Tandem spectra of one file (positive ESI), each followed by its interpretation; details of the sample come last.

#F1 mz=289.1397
247.129 (61) <C10H19N2O5+ (C2H2O lost)>
225.123 (28)
201.124 (145) <C9H17N2O3+ (C3H4O3 lost)>
184.097 (22)
183.113 (20)
158.045 (128) <C6H8NO4+>
155.118 (43) <C8H15N2O+>
143.118 (64) <C7H15N2O+>
132.102 (234) <C6H14NO2+>
130.050 (63) <C5H8NO3+>
102.055 (38)
90.977 (40)
88.039 (139) <C3H6NO2+>
87.100 (52)
86.097 (999) <C5H12N+>
72.081 (61) <C4H10N+>
70.029 (129) <C3H4NO+>
69.070 (30)
Which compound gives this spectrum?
Likely formula C12H20N2O6 ([M+H]+, ion C12H21N2O6+). Class: Carboxylic acids and derivatives. Confidence 0.99. Retention time: 125 s.

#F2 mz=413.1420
399.063 (30)
282.103 (67)
281.099 (703) <C10H13N6O4+ from *n1cnc2c(NC(=O)NC(C(=O)O)C(C)O)ncnc21>
278.210 (32)
163.044 (36)
162.041 (826) <C6H4N5O+>
137.065 (45)
136.062 (999) <C5H6N5+ protonated adenine>
120.066 (178) <C4H10NO3+ from *NC(C(=O)O)C(C)O>
116.071 (31)
86.096 (65)
84.081 (47)
73.879 (28)
70.065 (33)
64.954 (29)
61.080 (28)
What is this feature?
[M+H]+, C15H20N6O8, CC(O)C(NC(=O)Nc1ncnc2c1ncn2C1OC(CO)C(O)C1O)C(=O)O, N6-Threonylcarbamoyladenosine [level 2] No standard was run, so an isomer is possible. Compound class: Nucleosides, nucleotides, and analogues > Purine nucleosides. Retention time: 127 s.

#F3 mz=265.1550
265.155 (174) <precursor>
248.129 (115) <C14H18NO3+ (NH3 lost)>
178.059 (97)
177.055 (999) <C10H9O3+ feruloyl acylium>
166.086 (72) <C9H12NO2+ (C5H9NO lost)>
145.029 (223) <C9H5O2+>
144.144 (55)
120.081 (155) <C8H10N+>
101.060 (61) <C5H9O2+>
84.081 (101) <C5H10N+>
84.072 (48)
72.992 (53) <C2HO3+>
72.081 (956) <C4H10N+ from *CCCCN>
70.065 (71) <C4H8N+>
53.020 (48)
Annotation?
[M+H]+ of C14H20N2O3: Feruloylputrescine, COc1cc(C=CC(=O)NCCCCN)ccc1O. Class: Cinnamic acids and derivatives. Confidence 0.91. Retention time: 128 s.
Structure candidates for C14H20N2O3 [M+H]+, most likely first: Feruloylputrescine, COc1cc(C=CC(=O)NCCCCN)ccc1O (0.91); none of these (0.09)

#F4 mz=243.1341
243.134 (55) <precursor>
198.133 (80)
197.129 (455) <C10H17N2O2+ (CH2O2 lost)>
169.134 (39)
152.042 (20)
151.039 (58) <C8H7O3+ (C3H12N2O lost)>
132.102 (224) <C6H14NO2+>
129.066 (222) <C5H9N2O2+>
105.070 (39)
87.100 (34)
86.097 (999) <C5H12N+>
84.045 (405) <C4H6NO+>
69.070 (37)
Annotation?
Likely formula C11H18N2O4 ([M+H]+, ion C11H19N2O4+). Class: Carboxylic acids and derivatives. Confidence 0.82. Retention time: 130 s.
Structure candidates for C11H18N2O4 [M+H]+, most likely first: 3-(5-butan-2-yl-3,6-dioxopiperazin-2-yl)propanoic acid, CCC(C)C1NC(=O)C(CCC(=O)O)NC1=O (0.07); PyroglutamylIsoleucine, CCC(C)C(NC(=O)C1CCC(=O)N1)C(=O)O (0.06); Pyroglutamylleucine, CC(C)CC(NC(=O)C1CCC(=O)N1)C(=O)O (0.05); none of these (0.82)

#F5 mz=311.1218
311.121 (999) <precursor>
269.111 (95) <C10H18N2NaO5+ (C2H2O lost)>
248.900 (90)
225.905 (70)
199.041 (90)
198.038 (707) <C6H9NNaO5+>
185.039 (82)
180.027 (764) <C6H7NNaO4+>
164.987 (75)
154.084 (367) <C6H13NNaO2+>
143.117 (83) <C7H15N2O+>
106.121 (69)
105.034 (119) <C7H5O+>
91.890 (175)
87.992 (66)
86.097 (104) <C5H12N+>
84.081 (106) <C5H10N+>
70.977 (67)
70.065 (120) <C4H8N+>
56.947 (67)
What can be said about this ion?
Likely formula C12H20N2O6 ([M+Na]+, ion C12H20N2NaO6+). Class: Carboxylic acids and derivatives. Confidence 0.96. Retention time: 130 s.

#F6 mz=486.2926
311.140 (24)
302.171 (189) <C13H24N3O5+>
284.161 (73) <C13H22N3O4+>
272.161 (25)
222.868 (22)
216.142 (64)
215.139 (999) <C10H19N2O3+>
213.124 (21)
186.132 (20)
186.096 (21)
185.129 (100) <C9H17N2O2+>
185.092 (180) <C8H13N2O3+>
169.133 (32)
167.118 (30)
167.082 (28)
157.134 (100) <C8H17N2O+>
157.097 (203) <C7H13N2O2+>
139.087 (20)
136.076 (27)
133.153 (20)
130.065 (44) <C9H8N+>
86.097 (212) <C5H12N+>
84.081 (22)
72.081 (63) <C4H10N+>
71.069 (22)
70.065 (624) <C4H8N+>
60.045 (22)
What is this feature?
Likely formula C22H39N5O7 ([M+H]+, ion C22H40N5O7+). Class: Polypeptides. Confidence 1.00. Retention time: 140 s.
Structure candidates for C22H39N5O7 [M+H]+, most likely first: CC(C)CC(NC(=O)C(C)N)C(=O)NC(CO)C(=O)N1CCCC1C(=O)NC(C(=O)O)C(C)C (in silico) (0.06); CC(C)CC(N)C(=O)NC(C)C(=O)NC(CO)C(=O)N1CCCC1C(=O)NC(C(=O)O)C(C)C (in silico) (0.06); none of these (0.88)

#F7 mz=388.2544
372.230 (39)
371.228 (167) <C16H35O9+ (NH3 lost)>
366.769 (48)
195.092 (62)
177.112 (122) <C8H17O4+>
148.154 (38)
134.089 (37)
133.086 (704) <C6H13O3+>
116.071 (222)
90.063 (49)
89.060 (999) <C4H9O2+>
86.096 (133)
84.081 (69)
72.088 (33)
72.081 (51)
70.065 (70)
50.005 (26)
What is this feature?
Ion formula C16H38NO9+; adduct and structure open. Class: Organooxygen compounds. Confidence 0.99. Retention time: 142 s.

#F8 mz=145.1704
145.170 (41) <precursor>
128.143 (36)
128.071 (24)
128.020 (22)
123.965 (59)
122.019 (242)
121.966 (130)
118.968 (28)
118.065 (30)
118.035 (39)
115.119 (51)
103.956 (31)
102.091 (21)
101.116 (94)
100.112 (999) <C6H14N+ (C2H7N lost)>
100.076 (28)
99.044 (21)
85.963 (21)
84.960 (107)
72.081 (83) <C4H10N+ (C4H11N lost)>
71.049 (56)
62.930 (35)
60.081 (21)
58.066 (67) <C3H8N+ (C5H13N lost)>
55.055 (21)
Best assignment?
Likely formula C8H20N2 ([M+H]+, ion C8H21N2+). Class: Organonitrogen compounds. Confidence 0.91. Retention time: 147 s.
Structure candidates for C8H20N2 [M+H]+, most likely first: N,N'-diethylbutane-1,4-diamine, CCNCCCCNCC (0.22); none of these (0.78)

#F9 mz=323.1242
320.026 (26)
310.139 (61)
281.113 (39)
245.090 (21)
235.108 (81) <C12H15N2O3+ (C3H4O3 lost)>
217.097 (38)
211.106 (31)
189.102 (33)
185.216 (21)
167.090 (39)
166.086 (305) <C9H12NO2+>
158.045 (127) <C6H8NO4+>
150.815 (22)
149.059 (24)
142.031 (24)
130.050 (85) <C5H8NO3+>
121.084 (126)
120.081 (999) <C8H10N+>
88.039 (116) <C3H6NO2+>
86.096 (24)
84.081 (74) <C5H10N+>
70.065 (26)
70.029 (106) <C3H4NO+>
60.056 (25)
Which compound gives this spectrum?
Likely formula C15H18N2O6 ([M+H]+, ion C15H19N2O6+). Class: Carboxylic acids and derivatives. Confidence 0.99. Retention time: 149 s.
Structure candidates for C15H18N2O6 [M+H]+, most likely first: CC(=O)NC(CC(=O)O)C(=O)NC(Cc1ccccc1)C(=O)O (in silico) (0.21); none of these (0.79)

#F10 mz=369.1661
264.123 (63) <C14H18NO4+>
189.124 (112) <C8H17N2O3+>
182.053 (98)
181.050 (999) <C9H9O4+>
177.055 (26)
171.113 (22)
171.065 (23)
129.102 (101) <C6H13N2O+>
84.081 (74) <C5H10N+>
Which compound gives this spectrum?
Likely formula C17H24N2O7 ([M+H]+, ion C17H25N2O7+). Class: Carboxylic acids and derivatives. Confidence 0.99. Retention time: 151 s.
Structure candidates for C17H24N2O7 [M+H]+, most likely first: COc1cc(C(=O)NCCCCC(NC(C)=O)C(=O)O)cc(OC)c1O (in silico) (0.21); none of these (0.79)

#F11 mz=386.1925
321.358 (25)
271.128 (50) <C12H19N2O5+>
243.135 (35)
215.140 (27)
208.043 (28)
191.198 (24)
171.149 (27)
158.045 (29)
143.118 (24)
130.051 (30)
129.103 (31)
117.074 (53)
116.071 (647) <C5H10NO2+>
90.939 (23)
89.060 (39)
87.100 (59)
86.097 (999) <C5H12N+>
83.089 (22)
72.081 (91) <C4H10N+>
70.065 (177) <C4H8N+>
What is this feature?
Likely formula C17H27N3O7 ([M+H]+, ion C17H28N3O7+). Class: Carboxylic acids and derivatives. Confidence 0.98. Retention time: 154 s.

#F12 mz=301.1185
301.118 (142) <precursor>
285.123 (70)
283.108 (68) <C16H15N2O3+ (H2O lost)>
268.084 (23)
257.129 (34)
256.116 (168)
255.113 (999) <C15H15N2O2+ (CH2O2 lost)>
243.113 (80) <C14H15N2O2+ (C2H2O2 lost)>
242.105 (21)
241.097 (65) <C14H13N2O2+ (C2H4O2 lost)>
240.090 (60)
228.121 (29)
228.089 (39)
227.118 (153) <C14H15N2O+ (C2H2O3 lost)>
227.081 (90) <C13H11N2O2+ (C3H6O2 lost)>
226.086 (23)
212.108 (30)
210.092 (28)
199.123 (20)
199.087 (20)
171.113 (23)
143.118 (70)
132.102 (31)
86.097 (101)
Which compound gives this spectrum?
Likely formula C16H16N2O4 ([M+H]+, ion C16H17N2O4+). Confidence 0.91. Retention time: 157 s.

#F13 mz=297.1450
297.145 (93) <precursor>
294.144 (37)
286.887 (43)
279.135 (112) <C14H19N2O4+ (H2O lost)>
255.134 (126) <C12H19N2O4+ (C2H2O lost)>
255.060 (35)
251.140 (120) <C13H19N2O3+ (CH2O2 lost)>
239.139 (336) <C12H19N2O3+ (C2H2O2 lost)>
237.123 (40)
232.929 (36)
213.192 (41)
210.132 (45)
209.129 (124) <C11H17N2O2+ (C3H4O3 lost)>
197.129 (340) <C10H17N2O2+>
193.106 (100)
192.102 (951) <C11H14NO2+>
187.114 (37)
181.049 (50) <C9H9O4+>
175.113 (40) <C12H15O+>
174.092 (53) <C11H12NO+>
147.069 (34)
146.097 (66) <C10H12N+>
138.118 (34)
136.030 (38)
135.100 (57)
134.097 (999) <C9H12N+>
131.071 (42) <C6H11O3+>
110.072 (50)
91.889 (43)
87.044 (38)
86.097 (44) <C5H12N+>
84.081 (96) <C5H10N+>
Annotation?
Likely formula C14H20N2O5 ([M+H]+, ion C14H21N2O5+). Class: Carboxylic acids and derivatives. Confidence 0.97. Retention time: 158 s.
Structure candidates for C14H20N2O5 [M+H]+, most likely first: CC(=O)NC(CCCCn1cccc1C(=O)CO)C(=O)O (in silico) (0.11); CC(=O)NC(CCCCn1c(C=O)ccc1CO)C(=O)O (in silico) (0.03); none of these (0.86)

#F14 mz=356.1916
164.136 (91)
163.133 (999) <C8H19O3+>
141.019 (153) <C6H5O4+>
108.074 (22)
107.070 (404) <C4H11O3+>
101.096 (98) <C6H13O+>
90.977 (23)
89.060 (365) <C4H9O2+>
85.028 (22)
83.086 (23)
70.065 (72)
57.070 (68) <C4H9+>
55.055 (56) <C4H7+>
Best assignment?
Likely formula C14H26O9 ([M+NH4]+, ion C14H30NO9+). Class: Organooxygen compounds. Confidence 1.00. Retention time: 159 s.
Structure candidates for C14H26O9 [M+NH4]+, most likely first: CCCCOCCOCCOC1OC(C(=O)O)C(O)C(O)C1O (in silico) (0.22); none of these (0.78)

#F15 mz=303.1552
243.112 (39)
240.950 (37)
238.086 (41)
225.124 (68) <C11H17N2O3+ (C2H6O3 lost)>
215.139 (46) <C10H19N2O3+ (C3H4O3 lost)>
201.124 (49) <C9H17N2O3+>
195.099 (139)
172.060 (252) <C7H10NO4+>
172.030 (40)
165.088 (276)
155.118 (48) <C8H15N2O+>
144.066 (507) <C6H10NO3+>
143.118 (116) <C7H15N2O+>
138.092 (56) <C8H12NO+>
132.102 (175) <C6H14NO2+>
120.066 (41) <C4H10NO3+>
112.087 (124)
102.055 (999) <C4H8NO2+>
90.977 (214)
86.096 (767) <C5H12N+>
70.065 (321) <C4H8N+>
70.029 (64) <C3H4NO+>
66.993 (32)
63.082 (31)
60.045 (54) <C2H6NO+>
Identity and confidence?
Likely formula C13H22N2O6 ([M+H]+, ion C13H23N2O6+). Class: Carboxylic acids and derivatives. Confidence 0.98. Retention time: 160 s.

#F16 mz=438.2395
438.238 (259) <precursor>
421.213 (45) <C25H29N2O4+ (NH3 lost)>
388.922 (52)
364.983 (52)
341.329 (42)
293.205 (113)
292.202 (735) <C16H26N3O2+>
276.178 (54)
275.175 (271) <C16H23N2O2+>
274.192 (74) <C16H24N3O+>
221.128 (146) <C12H17N2O2+>
205.106 (104)
204.102 (999) <C12H14NO2+>
203.119 (119) <C12H15N2O+>
159.098 (45)
148.048 (118)
147.044 (847) <C9H7O2+>
146.941 (43)
116.071 (69)
91.890 (49)
88.106 (41)
86.096 (84)
76.967 (37)
72.081 (490) <C4H10N+>
63.992 (44)
54.054 (34)
Which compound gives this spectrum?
C25H31N3O4, [M+H]+: Dicoumaroyl Spermidine or an isomer (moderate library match). O=C(C=Cc1ccc(O)cc1)NCCCCNCCCNC(=O)C=Cc1ccc(O)cc1. Compound class: Benzenoids / Benzene and substituted derivatives. Retention time: 164 s.

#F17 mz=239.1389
239.139 (132) <precursor>
222.112 (30)
197.137 (42)
197.129 (296) <C10H17N2O2+ (C2H2O lost)>
195.123 (28)
181.050 (26)
139.076 (28)
135.118 (22)
135.100 (92)
134.097 (999) <C9H12N+>
133.086 (78)
130.087 (45) <C6H12NO2+>
123.081 (29)
122.032 (25)
89.060 (150)
84.081 (72) <C5H10N+>
67.054 (32)
58.987 (21)
Identity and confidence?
Best ion formula, uncertain: C12H19N2O3+. Class: Carboxylic acids and derivatives. Confidence 0.72. Retention time: 173 s.
Structure candidates for C12H18N2O3 [M+H]+, most likely first: CC(=O)NC(CCCCn1cccc1)C(=O)O (in silico) (0.17); none of these (0.83)

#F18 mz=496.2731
460.253 (55) <C26H38NO4S+ (2 H2O lost)>
353.247 (70) <C24H33O2+>
335.237 (87) <C24H31O+>
323.238 (60) <C23H31O+>
322.212 (120)
305.227 (56) <C23H29+>
249.311 (43)
249.087 (81)
234.113 (104) <C13H16NO3+>
225.164 (54) <C17H21+>
208.064 (67) <C7H14NO4S+>
187.860 (42)
177.055 (187) <C10H9O3+>
175.112 (46) <C12H15O+>
162.187 (38)
161.133 (54) <C12H17+>
159.117 (60) <C12H15+>
147.117 (54) <C11H15+>
145.102 (45) <C11H13+>
145.029 (50) <C9H5O2+>
126.022 (999) <C2H8NO3S+>
120.081 (41) <C8H10N+>
112.143 (35)
108.012 (39)
105.070 (43) <C8H9+>
91.890 (61)
Which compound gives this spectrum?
Ion formula C26H42NO6S+; adduct and structure open. Class: Steroids and steroid derivatives. Confidence 0.97. Retention time: 173 s.

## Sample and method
Organism: Mus musculus
Instrument: Q Exactive
Run details: material: feces; treatment: mono-colonized with Lactobacillus rhamnosus
Study: Mono-Colonized GF Reporter Mice
Tags: Germ-free, Mouse
Repository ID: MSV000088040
